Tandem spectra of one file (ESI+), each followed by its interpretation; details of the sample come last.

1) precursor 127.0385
53.039 [6] = C4H5+ loss of C2H2O3, 57.034 [1] = C3H5O+ loss of C3H2O2, 67.018 [6], 69.033 [6] = C4H5O+ loss of C2H2O2, 71.049 [5] = C4H7O+ loss of C2O2, 81.033 [13] = C5H5O+ loss of CH2O2, 81.070 [1], 83.013 [2] = C4H3O2+ loss of C2H4O, 85.028 [1] = C4H5O2+ loss of C2H2O, 97.028 [100] = C5H5O2+ loss of CH2O, 98.031 [4], 99.044 [7] = C5H7O2+ loss of CO, 109.028 [16] = C6H5O2+ loss of H2O, 127.039 [29] = C6H7O3+ (precursor)
Best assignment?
Level 3: related to the [M+H]+ ion of Vanillin, COc1cc(C=O)ccc1O, with -C2H2 (-26.0157 Da). 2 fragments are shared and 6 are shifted. So [M+H]+ of C6H6O3. Probably C2H2 fewer; the site is not known. The link is tentative. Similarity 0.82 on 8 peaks. RT = 462 s

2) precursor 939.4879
71.085 [33] = C5H11+, 81.033 [5] = C5H5O+, 97.028 [3] = C5H5O2+, 99.080 [40] = C6H11O+, 109.028 [11] = C6H5O2+, 127.039 [15] = C6H7O3+, 199.132 [4] = C11H19O3+, 225.112 [2] = C12H17O4+, 309.277 [3] = C20H37O2+, 763.383 [3] = C38H60NaO14+, 823.406 [7] = C40H64NaO16+, 879.466 [11] = C44H72NaO16+ loss of C2H4O2, 880.470 [3], 939.488 [100] = C46H76NaO18+ (precursor)
Annotation?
C46H76NaO18+; most likely C46H76O18 as [M+Na]+. No structure assigned. RT = 557 s

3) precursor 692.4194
60.044 [10] = C2H6NO+, 100.112 [100] = C6H14N+, 174.127 [6] = C12H16N+, 199.180 [7] = C11H23N2O+, 206.102 [7] = C8H16NO5+, 227.175 [10] = C12H23N2O2+, 333.201 [8] = C15H29N2O6+, 371.231 [7] = C22H31N2O3+, 421.232 [35] = C22H33N2O6+, 432.269 [14] = C20H38N3O7+, 449.227 [7] = C23H33N2O7+, 576.326 [10] = C30H46N3O8+, 647.398 [6] = C34H55N4O8+ loss of CH3NO, 675.392 [20] = C35H55N4O9+ loss of NH3
What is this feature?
C35H58N5O9+; most likely C35H54N4O9 as [M+NH4]+. No structure assigned. Likely class: Peptidomimetics. RT = 412 s

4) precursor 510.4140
71.049 [32] = C4H7O+, 95.085 [20] = C7H11+, 107.085 [24] = C8H11+, 109.101 [38] = C8H13+, 125.096 [57] = C8H13O+, 127.111 [100] = C8H15O+, 135.117 [22] = C10H15+, 147.116 [25] = C11H15+, 155.106 [39] = C9H15O2+, 165.127 [46] = C11H17O+, 183.138 [41] = C11H19O2+, 201.164 [19] = C15H21+, 439.356 [26] = C30H47O2+ loss of H9NO3, 457.366 [26] = C30H49O3+ loss of 2 H2O + NH3
What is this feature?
Composition C30H56NO5+; not identified further. RT = 479 s

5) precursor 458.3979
69.070 [22] = C5H9+, 81.070 [42] = C6H9+, 93.070 [34] = C7H9+, 95.085 [52] = C7H11+, 107.085 [39] = C8H11+, 109.101 [100] = C8H13+, 119.085 [22] = C9H11+, 121.101 [34] = C9H13+, 123.116 [20] = C9H15+, 133.101 [23] = C10H13+, 135.116 [42] = C10H15+, 137.096 [43] = C9H13O+, 147.117 [25] = C11H15+, 149.132 [31] = C11H17+
Best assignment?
C30H52NO2+; most likely C30H48O2 as [M+NH4]+. No structure assigned. RT = 572 s

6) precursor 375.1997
69.033 [18] = C4H5O+, 69.070 [42] = C5H9+, 71.085 [63] = C5H11+, 81.033 [20] = C5H5O+, 85.028 [31] = C4H5O2+, 97.028 [35] = C5H5O2+, 97.064 [43] = C6H9O+, 99.044 [9] = C5H7O2+, 99.080 [100] = C6H11O+, 109.028 [14] = C6H5O2+, 115.075 [10] = C6H11O2+, 127.039 [47] = C6H7O3+, 145.049 [14] = C6H9O4+, 243.122 [13] = C12H19O5+
Annotation?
Composition C18H31O8+; not identified further. Likely class: Saccharolipids. RT = 431 s

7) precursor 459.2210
55.018 [2], 69.070 [3], 71.085 [28] = C5H11+, 81.033 [10] = C5H5O+, 97.028 [7] = C5H5O2+, 97.065 [10] = C6H9O+, 99.080 [32] = C6H11O+, 100.084 [3], 109.028 [100] = C6H5O2+, 110.031 [4], 127.039 [52] = C6H7O3+, 128.042 [3], 139.039 [5] = C7H7O3+, 169.049 [21] = C8H9O4+
Identity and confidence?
Composition C22H35O10+; not identified further. RT = 468 s

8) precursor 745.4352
60.044 [49] = C2H6NO+, 72.081 [15] = C4H10N+, 86.096 [32] = C5H12N+, 136.075 [16] = C8H10NO+, 188.091 [15] = C8H14NO4+, 190.122 [15] = C12H16NO+, 204.138 [30] = C13H18NO+, 206.101 [26] = C8H16NO5+, 437.226 [100] = C22H33N2O7+, 465.221 [15] = C23H33N2O8+, 505.289 [42] = C27H41N2O7+, 550.310 [20] = C28H44N3O8+, 618.372 [17] = C33H52N3O8+, 646.367 [16] = C34H52N3O9+ loss of C5H9NO
What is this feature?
C39H61N4O10+; most likely C39H60N4O10 as [M+H]+. No structure assigned. Likely class: Peptidomimetics. RT = 437 s

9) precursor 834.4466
69.070 [27] = C5H9+, 71.085 [49] = C5H11+, 81.033 [11] = C5H5O+, 97.028 [12] = C5H5O2+, 97.065 [30] = C6H9O+, 99.080 [100] = C6H11O+, 103.039 [7] = C4H7O3+, 109.028 [89] = C6H5O2+, 127.039 [71] = C6H7O3+, 135.080 [7] = C9H11O+, 169.049 [30] = C8H9O4+, 187.060 [14] = C8H11O5+, 243.122 [10] = C12H19O5+, 285.132 [17] = C14H21O6+
Best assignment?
C40H68NO17+; most likely C40H64O17 as [M+NH4]+. No structure assigned. RT = 478 s

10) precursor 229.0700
53.039 [3], 69.033 [30] = C4H5O+, 81.033 [100] = C5H5O+, 82.037 [3], 85.028 [2], 97.028 [5] = C5H5O2+, 99.044 [12] = C5H7O2+, 109.028 [70] = C6H5O2+, 127.039 [59] = C6H7O3+, 128.042 [2], 141.054 [2], 145.049 [3], 187.060 [3], 229.069 [15] = C10H13O6+ (precursor)
What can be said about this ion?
Composition C10H13O6+; not identified further. RT = 516 s

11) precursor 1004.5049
71.085 [14] = C5H11+, 81.033 [5] = C5H5O+, 85.028 [96] = C4H5O2+, 97.028 [6] = C5H5O2+, 99.080 [29] = C6H11O+, 109.028 [100] = C6H5O2+, 110.031 [3], 127.039 [36] = C6H7O3+, 139.039 [6] = C7H7O3+, 169.049 [26] = C8H9O4+, 211.059 [21] = C10H11O5+, 306.278 [13] = C20H36NO+, 307.281 [4], 308.293 [3]
Which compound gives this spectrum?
C48H78NO21+; most likely C48H74O21 as [M+NH4]+. No structure assigned. RT = 530 s

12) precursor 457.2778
53.002 [2], 71.085 [79] = C5H11+, 72.089 [2], 81.033 [16] = C5H5O+, 99.044 [2], 99.080 [83] = C6H11O+, 100.083 [3], 109.028 [12] = C6H5O2+, 127.039 [100] = C6H7O3+, 128.042 [4], 145.049 [1], 159.101 [4] = C8H15O3+, 225.111 [5] = C12H17O4+, 341.195 [3]
Best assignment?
Composition C24H41O8+; not identified further. RT = 461 s

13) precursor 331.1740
69.033 [14] = C4H5O+, 71.049 [100] = C4H7O+, 71.085 [76] = C5H11+, 81.033 [18] = C5H5O+, 85.028 [26] = C4H5O2+, 97.028 [20] = C5H5O2+, 99.080 [94] = C6H11O+, 109.028 [19] = C6H5O2+, 127.039 [49] = C6H7O3+, 155.070 [10] = C8H11O3+, 215.091 [12] = C10H15O5+, 243.122 [7] = C12H19O5+ loss of C4H8O2, 295.204 [9], 313.215 [8]
Best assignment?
Composition C16H27O7+; not identified further. RT = 433 s

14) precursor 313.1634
57.070 [8] = C4H9+, 71.049 [100] = C4H7O+, 71.085 [42] = C5H11+, 81.033 [26] = C5H5O+, 91.054 [15] = C7H7+, 99.080 [35] = C6H11O+, 109.028 [21] = C6H5O2+, 127.039 [20] = C6H7O3+, 175.111 [32] = C12H15O+, 223.147 [7], 227.142 [33], 283.205 [13], 295.204 [8], 313.164 [22] = C16H25O6+ (precursor)
Which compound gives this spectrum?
Composition C16H25O6+; not identified further. Another ion of the same compound would help confirm this. RT = 433 s

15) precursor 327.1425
57.070 [4] = C4H9+, 62.060 [11], 69.070 [7] = C5H9+, 71.085 [10] = C5H11+, 81.033 [9] = C5H5O+, 81.070 [4] = C6H9+, 83.085 [5] = C6H11+, 95.085 [4], 97.028 [7] = C5H5O2+, 99.080 [7] = C6H11O+, 109.028 [100] = C6H5O2+, 139.039 [4] = C7H7O3+, 169.049 [4], 186.221 [5]
Which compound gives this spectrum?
Composition C16H23O7+; not identified further. RT = 450 s

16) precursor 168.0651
67.054 [10] = C5H7+, 69.033 [25] = C4H5O+ loss of C4H5NO2, 79.054 [52] = C6H7+ loss of C2H3NO3, 81.070 [23] = C6H9+ loss of C2HNO3, 93.070 [28] = C7H9+ loss of CHNO3, 97.028 [100] = C5H5O2+ loss of C3H5NO, 97.065 [19] = C6H9O+ loss of C2HNO2, 111.044 [20] = C6H7O2+ loss of C2H3NO, 121.101 [56], 123.080 [15], 125.059 [57] = C7H9O2+ loss of HNCO, 127.039 [52] = C6H7O3+ loss of C2H3N, 149.096 [20], 168.065 [10] = C8H10NO3+ (precursor)
What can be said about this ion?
Composition C8H10NO3+; not identified further. RT = 464 s

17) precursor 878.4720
71.085 [51] = C5H11+, 81.033 [8] = C5H5O+, 85.028 [73] = C4H5O2+, 97.028 [10] = C5H5O2+, 99.080 [100] = C6H11O+, 109.028 [37] = C6H5O2+, 127.039 [57] = C6H7O3+, 141.091 [8] = C8H13O2+, 169.049 [11] = C8H9O4+, 187.060 [8] = C8H11O5+, 211.059 [15] = C10H11O5+, 243.122 [13] = C12H19O5+, 285.132 [14] = C14H21O6+, 341.195 [8] = C18H29O6+
Identity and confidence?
C42H72NO18+; most likely C42H68O18 as [M+NH4]+. No structure assigned. RT = 479 s

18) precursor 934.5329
71.085 [48] = C5H11+, 81.033 [8] = C5H5O+, 97.028 [6] = C5H5O2+, 99.080 [100] = C6H11O+, 100.083 [3], 109.028 [91] = C6H5O2+, 110.031 [3], 127.039 [42] = C6H7O3+, 139.038 [5] = C7H7O3+, 169.049 [28] = C8H9O4+, 225.111 [5] = C12H17O4+, 267.122 [4] = C14H19O5+, 285.132 [12] = C14H21O6+, 341.194 [5] = C18H29O6+
What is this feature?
C46H80NO18+; most likely C46H76O18 as [M+NH4]+. No structure assigned. RT = 566 s

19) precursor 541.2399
289.067 [7] = C13H14NaO6+, 333.093 [13] = C15H18NaO7+, 405.165 [2] = C23H26NaO5+, 423.176 [12] = C23H28NaO6+, 465.186 [18] = C25H30NaO7+ loss of C3H8O2, 466.190 [3], 467.202 [16] = C25H32NaO7+ loss of C3H6O2, 468.206 [2], 479.202 [3] = C26H32NaO7+ loss of C2H6O2, 481.219 [3] = C26H34NaO7+ loss of C2H4O2, 497.213 [20] = C26H34NaO8+ loss of C2H4O, 498.217 [2], 509.215 [5] = C27H34NaO8+ loss of CH4O, 541.239 [100] = C28H38NaO9+ (precursor)
Best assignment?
C28H38NaO9+; most likely C28H38O9 as [M+Na]+. No structure assigned. RT = 407 s

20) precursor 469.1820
69.070 [51] = C5H9+, 163.111 [30] = C11H15O+, 167.079 [44], 177.054 [30] = C10H9O3+, 217.047 [34] = C10H10NaO4+, 217.119 [51] = C12H18NaO2+, 249.075 [32] = C13H13O5+, 261.036 [75] = C11H10NaO6+, 349.177 [38] = C21H26NaO3+, 367.189 [65] = C23H27O4+, 393.167 [100], 393.207 [73], 429.298 [40], 437.232 [40]
Which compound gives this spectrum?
C24H30NaO8+; most likely C24H30O8 as [M+Na]+. No structure assigned. RT = 403 s

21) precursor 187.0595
53.039 [3], 69.033 [20] = C4H5O+, 71.049 [6] = C4H7O+, 81.033 [100] = C5H5O+, 82.037 [3], 82.073 [3], 85.028 [26] = C4H5O2+, 97.028 [10] = C5H5O2+ loss of C3H6O3, 99.044 [21] = C5H7O2+ loss of C3H4O3, 109.028 [4] = C6H5O2+ loss of C2H6O3, 122.104 [3], 127.039 [19] = C6H7O3+ loss of C2H4O2, 145.049 [3], 187.060 [29] = C8H11O5+ (precursor)
Best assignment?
Composition C8H11O5+; not identified further. RT = 495 s.
Possible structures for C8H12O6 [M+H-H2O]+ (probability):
CC(=O)OC1C(O)C2COC(O2)C1O 0.24
CC(=O)OC1C2OCC(O2)C(O)C1O 0.23
other 0.53

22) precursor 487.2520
69.033 [100] = C4H5O+, 70.037 [2], 71.085 [31] = C5H11+, 81.033 [6] = C5H5O+, 97.028 [16] = C5H5O2+, 99.080 [34] = C6H11O+, 109.028 [19] = C6H5O2+, 127.039 [68] = C6H7O3+, 128.042 [3], 169.049 [5] = C8H9O4+, 185.117 [1], 195.065 [3], 213.076 [2], 225.111 [1]
What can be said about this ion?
Composition C24H39O10+; not identified further. Likely class: Saccharolipids. RT = 503 s

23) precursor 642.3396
100.112 [24], 107.049 [10] = C7H7O+, 133.064 [10] = C9H9O+, 135.080 [95] = C9H11O+, 136.084 [4], 142.086 [6], 147.080 [7] = C10H11O+, 161.096 [9] = C11H13O+, 173.096 [12] = C12H13O+, 191.106 [100] = C12H15O2+, 192.110 [6], 325.179 [8] = C21H25O3+, 419.218 [6], 475.247 [9] = C30H35O5+
What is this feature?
Composition C39H48NO7+; not identified further. Likely class: Benzene and substituted derivatives. RT = 456 s

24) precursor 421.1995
69.070 [45] = C5H9+, 93.070 [5] = C7H9+, 107.049 [21] = C7H7O+, 121.064 [8] = C8H9O+, 121.101 [4] = C9H13+, 163.111 [13] = C11H15O+, 172.088 [4], 185.096 [10] = C13H13O+, 213.090 [7] = C14H13O2+, 214.098 [4], 241.085 [4] = C15H13O3+, 254.092 [4], 349.215 [22] = C24H29O2+ loss of C2O3, 421.199 [100] = C26H29O5+ (precursor)
Best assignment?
Composition C26H29O5+; not identified further. RT = 429 s

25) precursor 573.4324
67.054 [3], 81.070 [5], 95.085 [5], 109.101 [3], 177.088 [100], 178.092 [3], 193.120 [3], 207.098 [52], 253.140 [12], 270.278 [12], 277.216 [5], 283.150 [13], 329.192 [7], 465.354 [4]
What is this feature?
Unknown. RT = 573 s

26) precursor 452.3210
57.070 [18] = C4H9+, 89.059 [100] = C4H9O2+, 100.112 [23], 107.070 [22] = C4H11O3+, 145.122 [78] = C8H17O2+, 155.070 [88] = C8H11O3+, 157.085 [17] = C8H13O3+, 163.132 [90] = C8H19O3+, 173.081 [19] = C8H13O4+, 212.128 [16] = C11H18NO3+, 217.106 [30] = C10H17O5+, 255.158 [32], 273.170 [16], 317.195 [58]
Best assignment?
Composition C22H46NO8+; not identified further. RT = 668 s

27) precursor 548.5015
56.050 [13] = C3H6N+, 60.044 [12] = C2H6NO+, 69.070 [15] = C5H9+, 79.054 [10] = C6H7+, 81.070 [10] = C6H9+, 95.085 [11] = C7H11+, 96.081 [15] = C6H10N+, 97.101 [10] = C7H13+, 105.070 [10] = C8H9+, 108.081 [10] = C7H10N+, 133.101 [11] = C10H13+, 259.241 [17] = C19H31+, 272.258 [14] = C16H34NO2+, 276.268 [100] = C19H34N+
Which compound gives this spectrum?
Composition C35H66NO3+; not identified further. RT = 583 s

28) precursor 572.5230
60.044 [100] = C2H6NO+, 81.070 [10] = C6H9+, 83.085 [9] = C6H11+, 86.060 [11] = C4H8NO+, 95.085 [10] = C7H11+, 252.268 [10] = C17H34N+, 264.268 [47] = C18H34N+, 265.250 [13], 270.278 [10] = C17H36NO+, 282.278 [87] = C18H36NO+, 300.289 [27] = C18H38NO2+, 536.503 [12] = C34H66NO3+ loss of 2 H2O, 554.512 [53] = C34H68NO4+ loss of H2O, 555.515 [10]
What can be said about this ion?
C34H70NO5+; most likely C34H69NO5 as [M+H]+. No structure assigned. Likely class: Sphingolipids. RT = 610 s

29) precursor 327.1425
62.060 [19], 69.070 [5] = C5H9+, 71.085 [8] = C5H11+, 81.033 [7] = C5H5O+, 97.028 [5] = C5H5O2+, 99.080 [8] = C6H11O+, 109.028 [100] = C6H5O2+, 139.039 [5] = C7H7O3+, 155.018 [4], 169.049 [5] = C8H9O4+, 171.013 [20], 237.097 [9] = C9H17O7+ loss of C7H6, 303.179 [9], 304.182 [4]
What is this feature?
Composition C16H23O7+; not identified further. RT = 478 s

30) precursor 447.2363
81.070 [21] = C6H9+, 109.064 [52] = C7H9O+, 137.059 [100] = C8H9O2+, 173.080 [27] = C8H13O4+, 201.163 [95] = C15H21+, 229.158 [16] = C16H21O+, 287.200 [46] = C19H27O2+, 337.215 [18] = C23H29O2+, 365.209 [16] = C24H29O3+ loss of CH6O4, 383.220 [21] = C24H31O4+ loss of CH2O2 + H2O, 392.065 [26], 411.215 [41] = C25H31O5+ loss of 2 H2O, 429.226 [17] = C25H33O6+ loss of H2O, 429.299 [17]
Which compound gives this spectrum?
Composition C25H35O7+; not identified further. RT = 400 s

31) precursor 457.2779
71.085 [84] = C5H11+, 72.089 [3], 81.033 [8] = C5H5O+, 99.044 [2], 99.080 [100] = C6H11O+, 100.084 [4], 109.028 [12] = C6H5O2+, 127.039 [49] = C6H7O3+, 128.042 [2], 159.101 [2], 225.111 [4] = C12H17O4+, 243.122 [2], 341.195 [9] = C18H29O6+, 457.277 [2] = C24H41O8+ (precursor)
Which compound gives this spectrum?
Composition C24H41O8+; not identified further. RT = 548 s

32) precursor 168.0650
69.033 [5] = C4H5O+ loss of C4H5NO2, 79.054 [10] = C6H7+ loss of C2H3NO3, 81.033 [5] = C5H5O+ loss of C3H5NO2, 81.070 [4] = C6H9+ loss of C2HNO3, 93.070 [5] = C7H9+ loss of CHNO3, 97.028 [100] = C5H5O2+ loss of C3H5NO, 98.031 [3], 99.044 [7] = C5H7O2+ loss of C3H3NO, 109.028 [9] = C6H5O2+ loss of C2H5NO, 111.044 [4] = C6H7O2+ loss of C2H3NO, 121.101 [10], 125.059 [10] = C7H9O2+ loss of HNCO, 127.039 [44] = C6H7O3+ loss of C2H3N, 149.096 [3]
What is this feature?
Composition C8H10NO3+; not identified further. RT = 495 s

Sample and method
Source: Alternaria
Mass spectrometer: Q Exactive
Study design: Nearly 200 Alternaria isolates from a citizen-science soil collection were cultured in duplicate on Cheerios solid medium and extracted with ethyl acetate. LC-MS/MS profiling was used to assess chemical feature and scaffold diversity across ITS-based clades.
Material: fungal culture extract
Method: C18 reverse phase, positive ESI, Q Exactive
Extract: ethyl acetate
Time: 3 weeks
Study: Chemical and Genetic Fungal Diversity
MassIVE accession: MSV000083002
